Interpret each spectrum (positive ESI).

MsmsSpectrum(id=1, pepmass=206.0801, charge="1+", peakList=[(206.080,41,"C11H12NO3+ (precursor)"),(189.071,13),(188.071,31,"C11H10NO2+"),(186.007,3),(171.063,7),(170.059,26,"C11H8NO+"),(161.078,4),(161.059,3),(160.075,35,"C10H10NO+"),(146.060,19,"C9H8NO+"),(144.082,9,"C10H10N+"),(143.070,12),(142.064,14,"C10H8N+"),(132.081,20,"C9H10N+ (piece *Cc1c[nH]c2ccccc12)"),(131.070,13),(130.065,100,"C9H8N+ indolylmethyl (quinolinium)"),(119.067,7),(118.065,50,"C8H8N+ (piece *c1c[nH]c2ccccc12)"),(117.057,14),(116.045,4),(115.054,24,"C9H7+"),(103.053,8,"C8H7+")])
Call: Indolelactic acid, C11H11NO3, [M+H]+, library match (level 2). SMILES O=C(O)C(O)Cc1c[nH]c2ccccc12. Compound class: Organoheterocyclic compounds / Indoles and derivatives. Observed at 223 s.

MsmsSpectrum(id=2, pepmass=366.1644, charge="1+", peakList=[(366.167,9,"C18H28N3OS2+ (precursor)"),(239.013,2),(238.017,4),(237.014,26,"C10H9N2OS2+"),(200.183,14),(199.181,100,"C11H23N2O+"),(194.009,11,"C9H8NS2+"),(167.992,2),(165.978,3),(143.118,16,"C7H15N2O+"),(130.158,10,"C8H20N+")])
Call: C18H28N3OS2+; most likely C18H27N3OS2 as [M+H]+. No structure assigned. Likely class: Benzothiazoles. Estimated probability 0.96. Observed at 569 s.

MsmsSpectrum(id=3, pepmass=269.2242, charge="1+", peakList=[(269.226,83,"C20H29+ (precursor)"),(227.181,17,"C17H23+"),(213.163,40,"C16H21+"),(199.145,9),(187.149,14,"C14H19+"),(185.132,58,"C14H17+"),(173.132,9,"C13H17+"),(171.116,40,"C13H15+"),(169.099,10,"C13H13+"),(159.118,15,"C12H15+"),(157.102,38,"C12H13+"),(156.093,13),(155.087,22,"C12H11+"),(146.103,17),(145.101,100,"C11H13+"),(143.084,15,"C11H11+"),(142.079,17),(131.084,7),(130.079,15),(128.063,15),(111.117,7,"C8H15+"),(105.072,13)])
Call: Composition C20H29+; not identified further. Estimated probability 1.00. Observed at 670 s.

MsmsSpectrum(id=4, pepmass=287.2356, charge="1+", peakList=[(287.237,100,"C20H31O+ (precursor)"),(270.226,3),(269.225,6,"C20H29+"),(243.210,3,"C18H27+"),(231.174,3,"C16H23O+"),(227.177,3,"C17H23+"),(213.164,5,"C16H21+"),(203.178,3,"C15H23+"),(203.141,3,"C14H19O+"),(199.150,4,"C15H19+"),(189.127,3,"C13H17O+"),(187.147,3,"C14H19+"),(185.134,3,"C14H17+"),(175.146,4,"C13H19+"),(173.133,3,"C13H17+"),(171.117,3,"C13H15+"),(163.112,3,"C11H15O+"),(159.116,2,"C12H15+"),(157.097,3),(145.102,4,"C11H13+"),(143.083,4),(133.100,3,"C10H13+")])
Call: Composition C20H31O+; not identified further. Estimated probability 0.93. Observed at 743 s.

MsmsSpectrum(id=5, pepmass=221.0731, charge="1+", peakList=[(221.073,100,"C11H13N2OS+ (precursor)"),(202.146,3),(183.031,3),(179.100,3),(179.042,4),(178.053,9),(177.048,50,"C9H9N2S+"),(175.032,5,"C9H7N2S+"),(166.053,3),(163.032,3,"C8H7N2S+"),(160.018,3),(150.036,23,"C8H8NS+"),(144.097,3),(144.068,6),(137.047,3),(136.021,14,"C7H6NS+"),(134.002,3),(124.020,3,"C6H6NS+"),(123.082,3),(119.081,3),(110.015,3),(109.011,5,"C6H5S+")])
Call: Formula C11H12N2OS, ion [M+H]+. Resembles 2-(4-Morpholinyl)benzothiazole (c1ccc2sc(N3CCOCC3)nc2c1) but not peak for peak; possibly an isomer. Observed at 310 s.

MsmsSpectrum(id=6, pepmass=136.1113, charge="1+", peakList=[(136.112,100,"C9H14N+ (precursor)"),(134.093,16),(122.094,6),(121.088,37),(120.081,8,"C8H10N+"),(108.078,8),(106.066,7,"C7H8N+"),(105.050,6),(94.059,9)])
Call: Composition C9H14N+; not identified further. Estimated probability 0.92. Observed at 737 s.

MsmsSpectrum(id=7, pepmass=136.1110, charge="1+", peakList=[(136.112,100,"C9H14N+ (precursor)"),(134.095,9),(122.091,3),(122.059,3),(121.088,53),(120.080,25,"C8H10N+"),(119.070,3),(117.070,2),(113.960,1),(106.065,5,"C7H8N+"),(103.052,2)])
Call: Composition C9H14N+; not identified further. Likely class: Pyridines and derivatives. Estimated probability 1.00. Observed at 768 s.

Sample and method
Species: Actinomyces meyeri
Acquired on: maXis
This injection: material: biofilm extract
Title: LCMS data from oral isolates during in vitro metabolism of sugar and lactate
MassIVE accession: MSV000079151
